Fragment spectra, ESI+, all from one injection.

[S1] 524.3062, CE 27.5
{177.1638 ... 10000 [C13H21+] | 137.0597 ... 7261 [C8H9O2+] | 213.1849 ... 4299 [C13H25O2+] | 121.1012 ... 4290 [C9H13+] | 69.0342 ... 2810 [C4H5O+] | 85.0289 ... 2700 [C4H5O2+] | 95.0861 ... 2690 [C7H11+] | 320.0484 ... 2190 | 115.0391 ... 2180 [C5H7O3+] | 133.0496 ... 2000 [C5H9O4+] | 189.0909 ... 1940 [C12H13O2+] | 97.0289 ... 1930 [C5H5O2+] | 107.0857 ... 1820 [C8H11+] | 195.1743 ... 1660 [C13H23O+] | 81.0704 ... 1580 [C6H9+] | 139.0392 ... 1350 [C7H7O3+] | 87.0444 ... 1320 [C4H7O2+] | 93.0703 ... 1260 [C7H9+] | 175.0754 ... 1220 [C11H11O2+] | 100.1126 ... 1160 | 135.1168 ... 1100 [C10H15+] | 319.0449 ... 1090 | 163.0749 ... 1050 [C10H11O2+] | 138.0673 ... 990 | 83.0858 ... 950 [C6H11+] | 174.0668 ... 910 | 84.0449 ... 900 | 127.0389 ... 890 [C6H7O3+] | 69.0705 ... 860 [C5H9+] | 70.0658 ... 860 | 295.1332 ... 790 | 81.0339 ... 780 [C5H5O+] | 105.0706 ... 750 [C8H9+] | 167.0687 ... 750 | 109.1012 ... 720 [C8H13+] | 194.0930 ... 710}
-> C24H46NO11+; most likely C24H42O11 as [M+NH4]+. No structure assigned.

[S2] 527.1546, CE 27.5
{139.0389 ... 10000 [C7H7O3+] | 289.0705 ... 1270 [C15H13O6+] | 151.0390 ... 580 [C8H7O3+] | 163.0390 ... 510 [C9H7O3+] | 137.0597 ... 370 | 123.0443 ... 200 | 65.0393 ... 150 | 111.0444 ... 150 | 121.0288 ... 150 | 205.0497 ... 130 | 179.0701 ... 110}
-> Tentative composition C27H27O11+.

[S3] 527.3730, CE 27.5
{527.3730 ... 10000 [C33H51O5+ precursor] | 67.0550 ... 2910 [C5H7+] | 81.0705 ... 2690 [C6H9+] | 79.0549 ... 2260 [C6H7+] | 131.0856 ... 1990 [C10H11+] | 105.0702 ... 1940 [C8H9+] | 93.0704 ... 1890 [C7H9+] | 95.0860 ... 1840 [C7H11+] | 91.0547 ... 1790 [C7H7+] | 55.0551 ... 1560 [C4H7+] | 435.3260 ... 1560 [C30H43O2+] | 145.1011 ... 1530 [C11H13+] | 157.1012 ... 1470 [C12H13+] | 143.0855 ... 1379 [C11H11+] | 119.0857 ... 1350 [C9H11+] | 117.0701 ... 1281 [C9H9+] | 107.0859 ... 1260 [C8H11+] | 81.0342 ... 1200 [C5H5O+] | 169.1012 ... 1200 [C13H13+] | 171.1167 ... 1180 [C13H15+] | 129.0701 ... 1160 [C10H9+] | 159.1168 ... 1160 [C12H15+] | 69.0706 ... 1010 [C5H9+] | 83.0861 ... 940 [C6H11+] | 155.0855 ... 890 [C12H11+] | 121.1013 ... 880 [C9H13+] | 453.3378 ... 860 [C30H45O3+] | 133.1012 ... 850 [C10H13+] | 183.1168 ... 830 [C14H15+] | 109.1015 ... 740 [C8H13+] | 509.3617 ... 740 [C33H49O4+] | 173.1325 ... 680 [C13H17+] | 185.1324 ... 680 [C14H17+] | 97.1017 ... 670 [C7H13+] | 197.1326 ... 630 [C15H17+] | 95.0496 ... 600 [C6H7O+]}
-> Ion formula C33H51O5+; adduct and structure open.

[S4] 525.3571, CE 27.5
{525.3575 ... 10000 [C33H49O5+ precursor] | 433.3100 ... 2649 [C30H41O2+] | 67.0550 ... 2410 [C5H7+] | 81.0705 ... 2100 [C6H9+] | 169.1013 ... 2050 [C13H13+] | 155.0854 ... 2010 [C12H11+] | 183.1168 ... 1949 [C14H15+] | 91.0547 ... 1750 [C7H7+] | 93.0703 ... 1710 [C7H9+] | 143.0856 ... 1710 [C11H11+] | 507.3466 ... 1710 [C33H47O4+] | 451.3209 ... 1660 [C30H43O3+] | 79.0549 ... 1600 [C6H7+] | 131.0856 ... 1570 [C10H11+] | 129.0699 ... 1500 [C10H9+] | 157.1010 ... 1500 [C12H13+] | 181.1010 ... 1500 [C14H13+] | 55.0551 ... 1379 [C4H7+] | 95.0860 ... 1370 [C7H11+] | 171.1169 ... 1340 [C13H15+] | 105.0702 ... 1320 [C8H9+] | 195.1168 ... 1320 [C15H15+] | 197.1324 ... 1260 [C15H17+] | 145.1012 ... 1200 [C11H13+] | 119.0856 ... 1190 [C9H11+] | 209.1326 ... 1060 [C16H17+] | 415.2991 ... 1050 [C30H39O+] | 69.0707 ... 960 [C5H9+] | 117.0702 ... 940 [C9H9+] | 185.1324 ... 900 [C14H17+] | 167.0856 ... 870 [C13H11+] | 107.0859 ... 830 [C8H11+] | 141.0698 ... 810 [C11H9+] | 159.1172 ... 740 [C12H15+] | 83.0862 ... 660 [C6H11+] | 133.1012 ... 660 [C10H13+]}
-> Ion formula C33H49O5+; adduct and structure open.

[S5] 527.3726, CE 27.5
{527.3726 ... 10000 [C33H51O5+ precursor] | 67.0550 ... 3850 [C5H7+] | 81.0704 ... 3230 [C6H9+] | 79.0548 ... 3081 [C6H7+] | 93.0703 ... 2820 [C7H9+] | 81.0341 ... 2739 [C5H5O+] | 91.0547 ... 2681 [C7H7+] | 105.0702 ... 2130 [C8H9+] | 55.0551 ... 2090 [C4H7+] | 131.0855 ... 2010 [C10H11+] | 95.0860 ... 1930 [C7H11+] | 119.0857 ... 1610 [C9H11+] | 107.0859 ... 1550 [C8H11+] | 193.1222 ... 1450 [C12H17O2+] | 83.0861 ... 1370 [C6H11+] | 109.1015 ... 1340 [C8H13+] | 435.3253 ... 1340 [C30H43O2+] | 145.1010 ... 1300 [C11H13+] | 95.0495 ... 1190 [C6H7O+] | 157.1012 ... 1190 [C12H13+] | 453.3368 ... 1190 [C30H45O3+] | 121.1012 ... 1180 [C9H13+] | 97.1016 ... 1060 [C7H13+] | 129.0697 ... 1060 [C10H9+] | 69.0706 ... 1040 [C5H9+] | 159.1167 ... 1040 [C12H15+] | 143.0854 ... 990 [C11H11+] | 117.0700 ... 980 [C9H9+] | 133.1012 ... 880 [C10H13+] | 135.1169 ... 840 [C10H15+] | 471.3464 ... 840 [C30H47O4+] | 147.1167 ... 820 [C11H15+] | 125.0961 ... 750 [C8H13O+] | 169.1010 ... 690 [C13H13+] | 173.1327 ... 660 [C13H17+] | 185.1323 ... 650 [C14H17+]}
-> Ion formula C33H51O5+; adduct and structure open.

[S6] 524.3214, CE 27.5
{147.0440 ... 10000 [C9H7O2+] | 325.2370 ... 7100 [C19H33O4+] | 67.0550 ... 3230 [C5H7+] | 81.0705 ... 3110 [C6H9+] | 95.0860 ... 2510 [C7H11+] | 119.0495 ... 2061 [C8H7O+] | 91.0547 ... 2050 [C7H7+] | 121.1014 ... 2050 [C9H13+] | 233.1897 ... 2050 [C16H25O+] | 93.0703 ... 1720 [C7H9+] | 215.1793 ... 1630 [C16H23+] | 135.1168 ... 1520 [C10H15+] | 79.0548 ... 1470 [C6H7+] | 109.1015 ... 1370 [C8H13+] | 107.0860 ... 1160 [C8H11+] | 133.1012 ... 1080 [C10H13+] | 471.2726 ... 990 | 307.2270 ... 980 [C19H31O3+] | 55.0550 ... 810 [C4H7+] | 131.0855 ... 790 [C10H11+] | 83.0862 ... 700 [C6H11+] | 165.0550 ... 650 [C9H9O3+] | 149.1324 ... 620 [C11H17+] | 251.2005 ... 590 [C16H27O2+] | 69.0705 ... 580 [C5H9+] | 123.1171 ... 560 [C9H15+] | 489.2842 ... 540 [C28H41O7+] | 235.2057 ... 530 [C16H27O+] | 105.0699 ... 500 [C8H9+] | 111.0806 ... 470 [C7H11O+] | 119.0854 ... 460 [C9H11+] | 97.1017 ... 420 [C7H13+] | 147.1164 ... 420 [C11H15+] | 97.0652 ... 390 | 145.1010 ... 380 | 159.1166 ... 320}
-> C28H46NO8+; most likely C28H42O8 as [M+NH4]+. No structure assigned.

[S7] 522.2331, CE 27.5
{325.1431 ... 10000 [C20H21O4+] | 343.1536 ... 6001 [C20H23O5+] | 307.1326 ... 3721 | 131.0491 ... 3259 [C9H7O+] | 147.0803 ... 2839 [C10H11O+] | 161.0960 ... 2590 [C11H13O+] | 107.0494 ... 2539 [C7H7O+] | 85.0289 ... 2440 [C4H5O2+] | 121.0649 ... 2230 [C8H9O+] | 163.0752 ... 1960 [C10H11O2+] | 123.0442 ... 1740 [C7H7O2+] | 137.0596 ... 1591 [C8H9O2+] | 297.1482 ... 1500 [C19H21O3+] | 173.0598 ... 1250 [C11H9O2+] | 191.1067 ... 1200 [C12H15O2+] | 157.0647 ... 1180 [C11H9O+] | 175.1116 ... 1170 [C12H15O+] | 255.1013 ... 1100 [C16H15O3+] | 275.1063 ... 970 [C19H15O2+] | 193.1222 ... 890 [C12H17O2+] | 145.0647 ... 840 [C10H9O+] | 241.0859 ... 800 [C15H13O3+] | 97.0288 ... 730 [C5H5O2+] | 103.0547 ... 700 [C8H7+] | 91.0547 ... 670 [C7H7+] | 159.0802 ... 670 [C11H11O+] | 135.0439 ... 660 [C8H7O2+] | 146.0725 ... 610 | 95.0496 ... 580 [C6H7O+] | 229.0840 ... 580 | 69.0342 ... 540 [C4H5O+] | 289.1224 ... 540 | 177.0912 ... 460 [C11H13O2+] | 201.0908 ... 460 [C13H13O2+] | 160.0887 ... 450 | 173.0963 ... 430 [C12H13O+]}
-> C26H36NO10+; most likely C26H32O10 as [M+NH4]+. No structure assigned.

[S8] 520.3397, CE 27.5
{184.0733 ... 10000 [C5H15NO4P+] | 86.0970 ... 2900 [C5H12N+] | 124.9999 ... 2061 [C2H6O4P+] | 60.0816 ... 640 [C3H10N+] | 98.9846 ... 320 | 104.1074 ... 280 | 71.0737 ... 240 | 520.3414 ... 120 [C26H51NO7P+ precursor]}
-> LPC 18:2, C26H50NO7P, [M+H]+; lysophosphatidylcholine by its class-specific fragments.

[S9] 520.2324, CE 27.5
{373.1790 ... 10000 [C17H29N2O5S+] | 76.0222 ... 3220 [C2H6NS+] | 116.0167 ... 2739 [C4H6NOS+] | 179.0484 ... 2190 | 162.0222 ... 2000 [C5H8NO3S+] | 81.0705 ... 1930 [C6H9+] | 270.1489 ... 1890 | 288.1631 ... 1820 [C14H26NO3S+] | 58.9958 ... 1429 [C2H3S+] | 67.0550 ... 1210 [C5H7+] | 93.0703 ... 1130 [C7H9+] | 84.0450 ... 1030 [C4H6NO+] | 460.1002 ... 1000 | 290.0776 ... 980 | 237.0277 ... 910 | 195.1376 ... 880 [C12H19O2+] | 252.1409 ... 870 [C14H22NOS+] | 137.0594 ... 840 [C8H9O2+] | 149.1324 ... 780 [C11H17+] | 289.0745 ... 760 [C12H17O6S+] | 144.0120 ... 750 [C5H6NO2S+] | 442.0892 ... 750 | 79.0549 ... 740 [C6H7+] | 95.0857 ... 690 [C7H11+] | 86.0066 ... 670 [C3H4NS+] | 107.0859 ... 670 [C8H11+] | 91.0542 ... 660 [C7H7+] | 520.2342 ... 650 [C22H38N3O9S+ precursor] | 219.0174 ... 610 [C4H11O8S+] | 86.9904 ... 590 [C3H3OS+] | 56.0504 ... 570 [C3H6N+] | 445.2003 ... 570 [C20H33N2O7S+] | 97.0111 ... 520 [C5H5S+] | 316.0567 ... 520 | 98.9758 ... 500 | 111.0267 ... 500 [C6H7S+]}
-> C22H38N3O9S+; most likely C22H37N3O9S as [M+H]+. No structure assigned.

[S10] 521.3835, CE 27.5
{521.3837 ... 10000 [C31H53O6+ precursor] | 81.0705 ... 5718 [C6H9+] | 67.0550 ... 5132 [C5H7+] | 211.1326 ... 4419 [C12H19O3+] | 193.1221 ... 4290 [C12H17O2+] | 81.0341 ... 3999 [C5H5O+] | 83.0861 ... 3630 [C6H11+] | 55.0550 ... 3359 [C4H7+] | 95.0859 ... 3311 [C7H11+] | 69.0706 ... 3291 [C5H9+] | 79.0549 ... 3140 [C6H7+] | 93.0703 ... 3030 [C7H9+] | 91.0546 ... 2490 [C7H7+] | 121.1012 ... 2310 [C9H13+] | 85.0290 ... 2130 [C4H5O2+] | 95.0496 ... 1970 [C6H7O+] | 105.0702 ... 1780 [C8H9+] | 107.0858 ... 1750 [C8H11+] | 119.0858 ... 1610 [C9H11+] | 109.1014 ... 1379 [C8H13+] | 135.1168 ... 1379 [C10H15+] | 97.1015 ... 1350 [C7H13+] | 329.2107 ... 1260 | 57.0707 ... 1120 [C4H9+] | 147.1169 ... 1090 [C11H15+] | 175.1114 ... 1060 [C12H15O+] | 111.0809 ... 980 [C7H11O+] | 131.0857 ... 880 [C10H11+] | 209.1166 ... 880 [C12H17O3+] | 133.1010 ... 860 [C10H13+] | 157.1010 ... 850 [C12H13+] | 83.0498 ... 820 [C5H7O+] | 181.0861 ... 770 [C10H13O3+] | 129.0699 ... 700 [C10H9+] | 57.0343 ... 680 [C3H5O+] | 107.0494 ... 670 [C7H7O+]}
-> Ion formula C31H53O6+; adduct and structure open.

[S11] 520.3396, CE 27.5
{104.1074 ... 10000 [C5H14NO+] | 184.0733 ... 9819 [C5H15NO4P+] | 86.0970 ... 5288 [C5H12N+] | 124.9999 ... 2900 [C2H6O4P+] | 520.3397 ... 2710 [C26H51NO7P+ precursor] | 60.0816 ... 1770 [C3H10N+] | 502.3296 ... 800 [C26H49NO6P+] | 71.0737 ... 750 | 98.9846 ... 460 [H4O4P+] | 67.0550 ... 360 | 81.0705 ... 340 | 95.0859 ... 200 | 58.0657 ... 170 | 56.0503 ... 160 | 69.0707 ... 160 | 55.0551 ... 140 | 93.0705 ... 120 | 79.0548 ... 110 | 258.1104 ... 100}
-> [M+H]+ of LPC 18:2, C26H50NO7P (rule-based lipid annotation).

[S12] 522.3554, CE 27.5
{184.0733 ... 10000 [C5H15NO4P+] | 86.0970 ... 3020 [C5H12N+] | 124.9999 ... 2260 [C2H6O4P+] | 60.0816 ... 610 [C3H10N+] | 98.9845 ... 310 | 71.0737 ... 300 | 104.1075 ... 270 | 504.3431 ... 110}
-> Fragments are those of a lysophosphatidylcholine. Mass fits LPC 18:1, C26H52NO7P, as [M+H]+.

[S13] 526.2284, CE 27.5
{105.0702 ... 10000 [C8H9+] | 215.1066 ... 6831 [C14H15O2+] | 69.0342 ... 4751 [C4H5O+] | 115.0392 ... 4729 [C5H7O3+] | 133.0495 ... 4629 [C5H9O4+] | 97.0289 ... 3679 [C5H5O2+] | 137.0597 ... 3369 [C8H9O2+] | 257.1171 ... 3369 [C16H17O3+] | 87.0446 ... 3350 [C4H7O2+] | 85.0290 ... 3120 [C4H5O2+] | 239.1066 ... 2290 [C16H15O2+] | 311.1276 ... 1730 | 57.0343 ... 1331 [C3H5O+] | 293.1173 ... 1170 | 91.0547 ... 1110 [C7H7+] | 161.0594 ... 930 [C10H9O2+] | 281.1172 ... 910 [C18H17O3+] | 251.1058 ... 760 | 139.0389 ... 740 [C7H7O3+] | 150.0761 ... 560 [C5H12NO4+] | 79.0549 ... 520 [C6H7+] | 123.0445 ... 440 [C7H7O2+] | 145.0499 ... 410 [C6H9O4+] | 59.0499 ... 350 | 131.0495 ... 350 | 509.1087 ... 350 | 127.0389 ... 340 | 81.0704 ... 300 | 323.1288 ... 290 | 173.0598 ... 280 | 347.1486 ... 280 | 202.0621 ... 270 | 103.0543 ... 260 | 341.1378 ... 260 | 109.0651 ... 250 | 317.0287 ... 250}
-> C25H36NO11+; most likely C25H32O11 as [M+NH4]+. No structure assigned.

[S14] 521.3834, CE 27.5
{521.3832 ... 10000 [C31H53O6+ precursor] | 95.0860 ... 4109 [C7H11+] | 81.0705 ... 3989 [C6H9+] | 57.0707 ... 3789 [C4H9+] | 71.0862 ... 3210 [C5H11+] | 163.1117 ... 3110 [C11H15O+] | 67.0550 ... 2849 [C5H7+] | 79.0548 ... 2350 [C6H7+] | 93.0704 ... 2310 [C7H9+] | 83.0861 ... 1990 [C6H11+] | 55.0550 ... 1960 [C4H7+] | 227.1276 ... 1830 [C12H19O4+] | 91.0546 ... 1770 [C7H7+] | 145.1010 ... 1630 [C11H13+] | 135.1168 ... 1530 [C10H15+] | 107.0857 ... 1500 [C8H11+] | 109.1015 ... 1479 [C8H13+] | 69.0707 ... 1390 [C5H9+] | 85.1017 ... 1379 [C6H13+] | 81.0341 ... 1150 [C5H5O+] | 209.1169 ... 1070 [C12H17O3+] | 105.0702 ... 1000 [C8H9+] | 121.1013 ... 950 [C9H13+] | 239.2368 ... 950 [C16H31O+] | 95.0496 ... 890 [C6H7O+] | 119.0857 ... 890 [C9H11+] | 117.0703 ... 810 [C9H9+] | 83.0497 ... 790 [C5H7O+] | 97.1017 ... 750 [C7H13+] | 55.0187 ... 720 [C3H3O+] | 107.0497 ... 690 [C7H7O+] | 109.0647 ... 630 [C7H9O+] | 123.0803 ... 580 [C8H11O+] | 123.1168 ... 520 [C9H15+] | 181.1223 ... 520 [C11H17O2+] | 83.0133 ... 510 [C4H3O2+]}
-> Ion formula C31H53O6+; adduct and structure open.

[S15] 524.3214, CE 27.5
{147.0439 ... 10000 [C9H7O2+] | 325.2369 ... 5171 [C19H33O4+] | 81.0704 ... 2900 [C6H9+] | 95.0860 ... 2600 [C7H11+] | 67.0549 ... 2410 [C5H7+] | 119.0492 ... 1860 [C8H7O+] | 121.1013 ... 1639 [C9H13+] | 489.2835 ... 1410 [C28H41O7+] | 91.0546 ... 1370 [C7H7+] | 233.1894 ... 1300 [C16H25O+] | 93.0704 ... 1160 [C7H9+] | 109.1016 ... 1150 [C8H13+] | 135.1167 ... 1110 [C10H15+] | 79.0549 ... 1030 [C6H7+] | 215.1783 ... 960 | 107.0859 ... 910 [C8H11+] | 133.1011 ... 850 [C10H13+] | 251.1994 ... 760 | 69.0706 ... 740 [C5H9+] | 165.0542 ... 600 [C9H9O3+] | 55.0549 ... 550 [C4H7+] | 131.0855 ... 530 [C10H11+] | 105.0702 ... 510 [C8H9+] | 83.0861 ... 480 [C6H11+] | 307.2266 ... 460 [C19H31O3+] | 221.0800 ... 420 [C12H13O4+] | 119.0855 ... 410 [C9H11+] | 123.1167 ... 410 [C9H15+] | 235.2049 ... 400 [C16H27O+] | 471.2747 ... 400 [C28H39O6+] | 97.0652 ... 290 | 57.0343 ... 270 | 145.1010 ... 260 | 149.1324 ... 260 | 151.1114 ... 220 | 97.1015 ... 210}
-> C28H46NO8+; most likely C28H42O8 as [M+NH4]+. No structure assigned.

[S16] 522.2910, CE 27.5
{193.1587 ... 10000 [C13H21O+] | 99.0808 ... 9019 [C6H11O+] | 133.1012 ... 2170 [C10H13+] | 109.1015 ... 1429 [C8H13+] | 135.1169 ... 1050 [C10H15+] | 85.0654 ... 740 [C5H9O+] | 175.1482 ... 680 [C13H19+] | 107.0859 ... 610 [C8H11+] | 70.0609 ... 530 | 93.0705 ... 530 [C7H9+] | 137.0959 ... 520 [C9H13O+] | 67.0551 ... 490 [C5H7+] | 95.0862 ... 490 [C7H11+] | 119.0856 ... 470 [C9H11+] | 115.0393 ... 460 [C5H7O3+] | 81.0703 ... 390 [C6H9+] | 133.0494 ... 340 [C5H9O4+] | 137.0595 ... 330 | 55.0550 ... 320 [C4H7+] | 69.0341 ... 270 [C4H5O+] | 79.0547 ... 270 [C6H7+] | 85.0290 ... 270 [C4H5O2+] | 97.0288 ... 260 [C5H5O2+] | 105.0702 ... 250 [C8H9+] | 109.0650 ... 240 | 121.1012 ... 240 [C9H13+] | 69.0705 ... 190 [C5H9+] | 87.0444 ... 170 [C4H7O2+] | 151.1116 ... 170 | 194.1616 ... 170 | 70.0652 ... 160 | 325.1440 ... 160 | 123.0809 ... 150 | 83.0499 ... 140 | 91.0547 ... 140 [C7H7+] | 123.1176 ... 140}
-> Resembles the [M+NH4]+ spectrum of a known compound (CC1CCC2(O1)C(C)(C)CC(OC1OC(COC3OCC(O)(CO)C3O)C(O)C(O)C1O)CC2(C)O, m/z 540.3015); the precursor differs by -H2O. That gives C24H44NO11+. Treat the relationship as a lead only. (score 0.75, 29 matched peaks).

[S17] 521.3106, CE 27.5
{177.0545 ... 10000 [C10H9O3+] | 145.0284 ... 4309 [C9H5O2+] | 327.2530 ... 1639 [C19H35O4+] | 195.0652 ... 1591 [C10H11O4+] | 117.0337 ... 1520 [C8H5O+] | 81.0705 ... 1000 [C6H9+] | 95.0860 ... 1000 [C7H11+] | 67.0550 ... 930 [C5H7+] | 69.0706 ... 740 [C5H9+] | 55.0551 ... 690 [C4H7+] | 149.0597 ... 660 [C9H9O2+] | 89.0391 ... 560 [C7H5+] | 109.1015 ... 500 [C8H13+] | 83.0862 ... 440 [C6H11+] | 93.0703 ... 430 [C7H9+] | 79.0549 ... 340 | 97.1015 ... 330 | 135.1171 ... 320 | 309.2430 ... 300 | 91.0546 ... 290 | 121.1012 ... 290 | 57.0343 ... 280 | 235.2057 ... 250 | 105.0702 ... 230 | 163.0393 ... 230 | 217.1951 ... 210 | 97.0653 ... 200 | 107.0861 ... 200 | 119.0860 ... 200 | 133.1016 ... 180 | 135.0439 ... 180 | 123.1170 ... 160 | 147.1165 ... 150 | 134.0361 ... 130 | 178.0583 ... 130 | 251.0909 ... 130}
-> Ion formula C29H45O8+; adduct and structure open.

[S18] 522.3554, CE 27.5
{104.1074 ... 10000 [C5H14NO+] | 184.0733 ... 9878 [C5H15NO4P+] | 86.0970 ... 5190 [C5H12N+] | 124.9999 ... 2810 [C2H6O4P+] | 522.3549 ... 2700 [C26H53NO7P+ precursor] | 60.0816 ... 1790 [C3H10N+] | 504.3448 ... 790 [C26H51NO6P+] | 71.0738 ... 710 | 98.9846 ... 400 [H4O4P+] | 81.0706 ... 280 | 55.0551 ... 270 | 95.0860 ... 250 | 69.0705 ... 210 | 93.0703 ... 210 | 83.0860 ... 180 | 67.0550 ... 170 | 58.0661 ... 140 | 339.2899 ... 140 | 56.0503 ... 130 | 79.0551 ... 130 | 258.1103 ... 120 | 57.0707 ... 110 | 330.2135 ... 100}
-> Lipid: LPC 18:1 (C26H52NO7P, [M+H]+).

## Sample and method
Source given for the study: Morella rubra
Acquired on: Q Exactive
Title: Reference metabolome of Morella rubra, several tissues, redundant spectra removed
